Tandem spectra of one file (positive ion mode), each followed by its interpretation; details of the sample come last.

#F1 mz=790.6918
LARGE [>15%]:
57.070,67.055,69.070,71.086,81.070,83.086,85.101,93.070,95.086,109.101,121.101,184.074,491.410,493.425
Lipid: TG 46:3 (C49H88O6, [M+NH4]+). Only the total of carbons and double bonds is known. RT 426 s.

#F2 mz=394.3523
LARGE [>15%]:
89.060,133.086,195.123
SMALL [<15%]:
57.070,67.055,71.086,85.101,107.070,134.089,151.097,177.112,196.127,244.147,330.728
C21H48NO5+; most likely C21H44O5 as [M+NH4]+. No structure assigned. Class: Organooxygen compounds. RT 408 s.
Ranked candidates for C21H44O5 [M+NH4]+: 0.13 2-[2-[2-(2-tridecoxyethoxy)ethoxy]ethoxy]ethanol, CCCCCCCCCCCCCOCCOCCOCCOCCO | 0.06 2-[2-[2-(2-tridecan-7-yloxyethoxy)ethoxy]ethoxy]ethanol, CCCCCCC(CCCCCC)OCCOCCOCCOCCO | 0.04 CCCCCCCCCCCC(C)OCCOCCOCCOCCO (in silico) | 0.77 other

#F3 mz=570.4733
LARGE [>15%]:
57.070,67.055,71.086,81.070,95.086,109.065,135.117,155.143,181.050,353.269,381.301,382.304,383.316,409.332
Lipid: TG 30:1 (C33H60O6, [M+NH4]+). RT 403 s.

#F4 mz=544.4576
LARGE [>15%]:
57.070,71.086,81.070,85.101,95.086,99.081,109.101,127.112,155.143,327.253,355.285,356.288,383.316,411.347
C31H62NO6+; most likely C31H58O6 as [M+NH4]+. No structure assigned. Class: Glycerolipids. RT 394 s.

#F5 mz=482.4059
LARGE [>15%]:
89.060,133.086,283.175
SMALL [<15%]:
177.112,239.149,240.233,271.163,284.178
C25H56NO7+; most likely C25H52O7 as [M+NH4]+. No structure assigned. Class: Organooxygen compounds. RT 383 s.
Ranked candidates for C25H52O7 [M+NH4]+: 0.28 CCCCCCCCCCCCCOCCOCCOCCOCCOCCOCCO | 0.06 CCCCCCCCCCCC(C)OCCOCCOCCOCCOCCOCCO (in silico) | 0.66 other

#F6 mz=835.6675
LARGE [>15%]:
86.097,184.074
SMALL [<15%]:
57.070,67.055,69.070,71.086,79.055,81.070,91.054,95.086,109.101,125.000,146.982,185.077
Ion formula C47H93N2NaO6P+; adduct and structure open. Class: Sphingolipids. Another ion of the same compound would help confirm this. RT 381 s.

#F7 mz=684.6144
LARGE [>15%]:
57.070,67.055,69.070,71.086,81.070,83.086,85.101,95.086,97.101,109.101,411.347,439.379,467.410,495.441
triacylglycerol; TG 38:0; C41H78O6; [M+NH4]+. RT 403 s.

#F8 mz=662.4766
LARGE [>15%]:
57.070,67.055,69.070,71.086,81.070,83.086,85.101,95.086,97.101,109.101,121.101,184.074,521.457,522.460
Ion formula C35H69NO8P+; adduct and structure open. Class: Glycerophospholipids. RT 395 s.

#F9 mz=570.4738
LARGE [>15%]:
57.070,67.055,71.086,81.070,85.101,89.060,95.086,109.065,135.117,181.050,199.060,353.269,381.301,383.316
triacylglycerol; TG 30:1; C33H60O6; [M+NH4]+. Sum composition; the individual chains are not resolved. RT 392 s.

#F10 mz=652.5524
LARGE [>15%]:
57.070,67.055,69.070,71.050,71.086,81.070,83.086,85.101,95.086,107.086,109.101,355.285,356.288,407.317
C39H74NO6+; most likely C39H70O6 as [M+NH4]+. No structure assigned. Class: Glycerolipids. RT 406 s.

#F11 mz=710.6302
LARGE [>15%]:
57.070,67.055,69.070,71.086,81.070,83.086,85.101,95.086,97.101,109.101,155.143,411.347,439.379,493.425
[M+NH4]+ of TG 40:1, C43H80O6 (rule-based lipid annotation). RT 394 s.

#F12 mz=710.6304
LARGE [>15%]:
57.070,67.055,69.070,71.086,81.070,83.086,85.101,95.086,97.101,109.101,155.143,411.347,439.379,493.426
[M+NH4]+ of TG 40:1, C43H80O6 (rule-based lipid annotation). RT 426 s.

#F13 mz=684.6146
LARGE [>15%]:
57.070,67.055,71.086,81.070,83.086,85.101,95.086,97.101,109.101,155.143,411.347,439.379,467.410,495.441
Lipid: TG 38:0 (C41H78O6, [M+NH4]+). Only the total of carbons and double bonds is known. RT 414 s.

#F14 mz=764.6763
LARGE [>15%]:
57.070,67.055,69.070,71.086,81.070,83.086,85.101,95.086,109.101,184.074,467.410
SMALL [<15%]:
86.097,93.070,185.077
The ion is best explained as C47H90NO6+. RT 387 s.

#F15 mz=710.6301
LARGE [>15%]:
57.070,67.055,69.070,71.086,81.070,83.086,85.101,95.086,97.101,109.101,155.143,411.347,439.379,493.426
Lipid: TG 40:1 (C43H80O6, [M+NH4]+). RT 405 s.

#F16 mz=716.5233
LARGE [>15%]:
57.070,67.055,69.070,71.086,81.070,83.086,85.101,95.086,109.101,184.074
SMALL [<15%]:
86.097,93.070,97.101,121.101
Ion formula C39H75NO8P+; adduct and structure open. Class: Glycerophospholipids. RT 402 s.

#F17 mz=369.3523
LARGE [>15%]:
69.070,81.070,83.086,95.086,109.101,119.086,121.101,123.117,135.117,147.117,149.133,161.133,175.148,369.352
Ion formula C27H45+; adduct and structure open. Class: Steroids and steroid derivatives. RT 425 s.

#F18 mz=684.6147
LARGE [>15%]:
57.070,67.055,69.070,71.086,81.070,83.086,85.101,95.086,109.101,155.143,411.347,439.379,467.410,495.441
Level 3: TG 38:0 | C41H78O6 | [M+NH4]+. Only the total of carbons and double bonds is known. RT 392 s.

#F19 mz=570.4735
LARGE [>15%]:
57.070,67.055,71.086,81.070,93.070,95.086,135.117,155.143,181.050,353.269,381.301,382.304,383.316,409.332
triacylglycerol; TG 30:1; C33H60O6; [M+NH4]+. RT 414 s.

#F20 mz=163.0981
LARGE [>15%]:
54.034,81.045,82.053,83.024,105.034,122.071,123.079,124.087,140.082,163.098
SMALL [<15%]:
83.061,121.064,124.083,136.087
Ion formula C8H11N4+; adduct and structure open. RT 426 s.

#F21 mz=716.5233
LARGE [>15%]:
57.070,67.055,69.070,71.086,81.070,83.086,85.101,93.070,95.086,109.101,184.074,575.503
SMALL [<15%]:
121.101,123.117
Ion formula C39H75NO8P+; adduct and structure open. Class: Glycerophospholipids. RT 413 s.

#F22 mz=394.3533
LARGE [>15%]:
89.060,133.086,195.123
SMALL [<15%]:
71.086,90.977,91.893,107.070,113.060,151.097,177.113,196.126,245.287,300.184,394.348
C21H48NO5+; most likely C21H44O5 as [M+NH4]+. No structure assigned. Class: Organooxygen compounds. RT 385 s.
Ranked candidates for C21H44O5 [M+NH4]+: 0.13 2-[2-[2-(2-tridecoxyethoxy)ethoxy]ethoxy]ethanol, CCCCCCCCCCCCCOCCOCCOCCOCCO | 0.06 2-[2-[2-(2-tridecan-7-yloxyethoxy)ethoxy]ethoxy]ethanol, CCCCCCC(CCCCCC)OCCOCCOCCOCCO | 0.04 CCCCCCCCCCCC(C)OCCOCCOCCOCCO (in silico) | 0.77 other

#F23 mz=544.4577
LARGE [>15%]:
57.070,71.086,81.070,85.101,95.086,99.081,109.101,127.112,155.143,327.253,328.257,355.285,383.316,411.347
C31H62NO6+; most likely C31H58O6 as [M+NH4]+. No structure assigned. Class: Glycerolipids. RT 405 s.

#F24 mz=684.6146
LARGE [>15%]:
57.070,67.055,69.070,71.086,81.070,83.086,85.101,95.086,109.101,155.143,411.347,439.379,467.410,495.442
Lipid: TG 38:0 (C41H78O6, [M+NH4]+). Sum composition; the individual chains are not resolved. RT 381 s.

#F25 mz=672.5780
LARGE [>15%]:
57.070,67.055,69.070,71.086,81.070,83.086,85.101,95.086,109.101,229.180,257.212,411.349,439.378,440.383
Ion formula C39H78NO7+; adduct and structure open. RT 398 s.

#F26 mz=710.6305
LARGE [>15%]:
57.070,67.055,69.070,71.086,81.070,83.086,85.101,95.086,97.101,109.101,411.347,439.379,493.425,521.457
[M+NH4]+ of TG 40:1, C43H80O6 (rule-based lipid annotation). Sum composition; the individual chains are not resolved. RT 383 s.

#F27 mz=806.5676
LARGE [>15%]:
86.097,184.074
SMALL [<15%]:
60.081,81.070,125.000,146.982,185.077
[M+H]+ of PC 38:6, C46H80NO8P. RT 380 s.

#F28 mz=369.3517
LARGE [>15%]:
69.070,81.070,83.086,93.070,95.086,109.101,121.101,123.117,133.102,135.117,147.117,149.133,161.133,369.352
Ion formula C27H45+; adduct and structure open. Class: Steroids and steroid derivatives. RT 413 s.

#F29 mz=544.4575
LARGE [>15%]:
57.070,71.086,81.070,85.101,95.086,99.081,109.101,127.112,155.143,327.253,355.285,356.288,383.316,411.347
C31H62NO6+; most likely C31H58O6 as [M+NH4]+. No structure assigned. Class: Glycerolipids. RT 384 s.

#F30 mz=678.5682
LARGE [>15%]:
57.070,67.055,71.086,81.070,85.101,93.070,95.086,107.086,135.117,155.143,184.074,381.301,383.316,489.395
Lipid: TG 38:3 (C41H72O6, [M+NH4]+). Only the total of carbons and double bonds is known. RT 375 s.

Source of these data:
MS platform: Q Exactive
Method: C18 positive mode DDA Q Exactive
Run type: blank
Project: Maternal Infant Mouse Antibiotics
